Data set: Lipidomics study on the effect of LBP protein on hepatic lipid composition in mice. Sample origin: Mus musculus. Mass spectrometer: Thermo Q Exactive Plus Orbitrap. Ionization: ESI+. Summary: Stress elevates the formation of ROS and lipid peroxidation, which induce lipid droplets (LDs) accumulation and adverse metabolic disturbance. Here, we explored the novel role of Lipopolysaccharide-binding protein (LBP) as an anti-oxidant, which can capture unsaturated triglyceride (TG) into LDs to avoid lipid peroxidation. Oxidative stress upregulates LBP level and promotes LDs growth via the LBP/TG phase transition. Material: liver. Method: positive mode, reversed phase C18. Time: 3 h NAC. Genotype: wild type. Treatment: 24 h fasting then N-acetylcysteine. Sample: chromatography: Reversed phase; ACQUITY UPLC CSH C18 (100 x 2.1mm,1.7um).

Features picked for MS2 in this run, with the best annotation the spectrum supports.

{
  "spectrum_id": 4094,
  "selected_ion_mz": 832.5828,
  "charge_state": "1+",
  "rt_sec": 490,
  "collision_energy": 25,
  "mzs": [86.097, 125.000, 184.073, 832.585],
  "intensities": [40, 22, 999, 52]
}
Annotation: Likely formula C48H82NO8P ([M+H]+, ion C48H83NO8P+). Estimated probability 0.99.
Annotated peaks: m/z 86.097 C5H12N+ | m/z 184.073 C5H15NO4P+ | m/z 832.585 precursor

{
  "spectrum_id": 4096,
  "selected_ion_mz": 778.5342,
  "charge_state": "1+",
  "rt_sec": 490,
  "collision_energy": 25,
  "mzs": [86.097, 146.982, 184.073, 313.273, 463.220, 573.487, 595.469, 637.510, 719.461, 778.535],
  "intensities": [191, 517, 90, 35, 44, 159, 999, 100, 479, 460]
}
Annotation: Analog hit: PC 34:1 | [M+Na]+ | delta -4.0313 | -H4. 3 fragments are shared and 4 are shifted. Likely C42H78NO8P, observed as [M+Na]+. Likely change: four fewer hydrogens (two more double bonds or rings). The formula is firmer than the structure.
Annotated peaks: m/z 86.097 C5H12N+ | m/z 146.982 C2H5NaO4P+ | m/z 719.461 C39H69NaO8P+ loss of C3H9N | m/z 778.535 precursor

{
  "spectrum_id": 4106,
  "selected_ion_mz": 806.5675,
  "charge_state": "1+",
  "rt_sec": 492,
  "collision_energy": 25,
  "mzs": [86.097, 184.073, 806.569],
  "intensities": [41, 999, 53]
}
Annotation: Lipid PC 38:6 (C46H80NO8P, [M+H]+); chains and positions are not fixed. Estimated probability 0.96.
Annotated peaks: m/z 86.097 C5H12N+ | m/z 184.073 C5H15NO4P+ | m/z 806.569 precursor

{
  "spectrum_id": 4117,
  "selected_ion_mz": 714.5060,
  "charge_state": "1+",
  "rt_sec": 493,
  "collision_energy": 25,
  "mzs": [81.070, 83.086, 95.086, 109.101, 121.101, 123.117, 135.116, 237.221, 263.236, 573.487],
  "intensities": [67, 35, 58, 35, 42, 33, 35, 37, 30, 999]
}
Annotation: Fragments are those of a phosphatidylethanolamine. Mass fits PE 34:3, C39H72NO8P, as [M+H]+.
Annotated peaks: m/z 81.070 C6H9+ | m/z 95.086 C7H11+ | m/z 121.101 C9H13+ | m/z 573.487 C37H65O4+

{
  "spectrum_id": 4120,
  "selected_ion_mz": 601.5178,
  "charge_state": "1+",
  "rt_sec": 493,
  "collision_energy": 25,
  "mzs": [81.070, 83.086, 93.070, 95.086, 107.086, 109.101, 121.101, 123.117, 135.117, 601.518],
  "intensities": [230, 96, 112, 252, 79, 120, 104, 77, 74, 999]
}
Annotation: Ion formula C39H69O4+; adduct and structure open. Estimated probability 1.00.
Annotated peaks: m/z 81.070 C6H9+ | m/z 83.086 C6H11+ | m/z 93.070 C7H9+ | m/z 95.086 C7H11+ | m/z 107.086 C8H11+ | m/z 109.101 C8H13+ | m/z 121.101 C9H13+ | m/z 123.117 C9H15+ | m/z 135.117 C10H15+ | m/z 601.518 precursor

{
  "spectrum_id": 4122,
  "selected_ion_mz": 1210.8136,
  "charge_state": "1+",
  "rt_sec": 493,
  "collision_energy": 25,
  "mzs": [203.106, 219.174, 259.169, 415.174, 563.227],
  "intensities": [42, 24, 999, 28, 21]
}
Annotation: Unassigned.

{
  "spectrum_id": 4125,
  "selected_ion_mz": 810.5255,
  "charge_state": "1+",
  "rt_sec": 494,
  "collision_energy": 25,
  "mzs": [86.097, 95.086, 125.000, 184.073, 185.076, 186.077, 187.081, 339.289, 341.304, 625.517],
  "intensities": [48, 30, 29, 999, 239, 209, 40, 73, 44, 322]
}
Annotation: Level 3: PS 38:5 | C44H76NO10P | [M+H]+.
Annotated peaks: m/z 186.077 C8H12NO4+ | m/z 339.289 C21H39O3+ | m/z 341.304 C21H41O3+

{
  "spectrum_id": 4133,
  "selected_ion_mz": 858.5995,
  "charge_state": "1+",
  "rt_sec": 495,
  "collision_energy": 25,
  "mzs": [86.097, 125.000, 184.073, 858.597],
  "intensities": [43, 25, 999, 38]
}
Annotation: Likely formula C50H84NO8P ([M+H]+, ion C50H85NO8P+). Likely class: Glycerophospholipids. Estimated probability 0.98.
Annotated peaks: m/z 86.097 C5H12N+ | m/z 184.073 C5H15NO4P+ | m/z 858.597 precursor

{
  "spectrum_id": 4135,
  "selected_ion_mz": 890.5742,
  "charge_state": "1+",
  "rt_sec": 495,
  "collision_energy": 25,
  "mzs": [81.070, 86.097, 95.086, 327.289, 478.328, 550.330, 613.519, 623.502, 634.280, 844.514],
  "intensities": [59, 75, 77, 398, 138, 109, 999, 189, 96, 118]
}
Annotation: PI 37:4, C46H81O13P, [M+NH4]+; phosphatidylinositol by its class-specific fragments.
Annotated peaks: m/z 81.070 C6H9+ | m/z 95.086 C7H11+ | m/z 327.289 C20H39O3+ | m/z 478.328 C28H46O6+• | m/z 613.519 C40H69O4+ | m/z 623.502 C34H72O7P+ | m/z 844.514 C44H77O13P+•

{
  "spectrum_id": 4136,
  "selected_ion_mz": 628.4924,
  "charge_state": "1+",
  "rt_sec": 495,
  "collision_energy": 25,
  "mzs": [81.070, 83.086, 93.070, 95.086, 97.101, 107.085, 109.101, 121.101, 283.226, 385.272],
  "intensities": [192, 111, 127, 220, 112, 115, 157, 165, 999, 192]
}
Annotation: Lipid: DG 14:1_22:6 (C39H62O5, [M+NH4]+).
Annotated peaks: m/z 81.070 C6H9+ | m/z 83.086 C6H11+ | m/z 93.070 C7H9+ | m/z 95.086 C7H11+ | m/z 97.101 C7H13+ | m/z 107.085 C8H11+ | m/z 109.101 C8H13+ | m/z 121.101 C9H13+ | m/z 283.226 C17H31O3+

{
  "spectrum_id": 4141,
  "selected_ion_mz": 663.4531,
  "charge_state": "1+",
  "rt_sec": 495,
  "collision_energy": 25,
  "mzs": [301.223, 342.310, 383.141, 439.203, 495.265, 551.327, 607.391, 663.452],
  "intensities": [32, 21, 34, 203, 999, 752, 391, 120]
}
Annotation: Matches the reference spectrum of Tris(2,4-di-tert-butylphenyl)phosphate. Formula C42H63O4P, ion [M+H]+, structure CC(C)(C)c1ccc(OP(=O)(Oc2ccc(C(C)(C)C)cc2C(C)(C)C)Oc2ccc(C(C)(C)C)cc2C(C)(C)C)c(C(C)(C)C)c1.
Annotated peaks: m/z 383.141 C22H24O4P+ | m/z 439.203 C26H32O4P+ | m/z 495.265 C30H40O4P+ | m/z 551.327 C34H48O4P+ | m/z 607.391 C38H56O4P+ loss of C4H8 | m/z 663.452 precursor

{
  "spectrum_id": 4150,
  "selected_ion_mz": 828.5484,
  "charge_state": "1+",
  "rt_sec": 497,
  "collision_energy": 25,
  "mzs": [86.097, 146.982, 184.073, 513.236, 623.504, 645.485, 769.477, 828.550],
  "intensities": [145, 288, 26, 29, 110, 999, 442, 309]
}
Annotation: Likely formula C46H80NO8P ([M+Na]+, ion C46H80NNaO8P+). Likely class: Glycerophospholipids. Estimated probability 0.97.
Annotated peaks: m/z 86.097 C5H12N+ | m/z 146.982 C2H5NaO4P+ | m/z 769.477 C43H71NaO8P+ loss of C3H9N | m/z 828.550 precursor
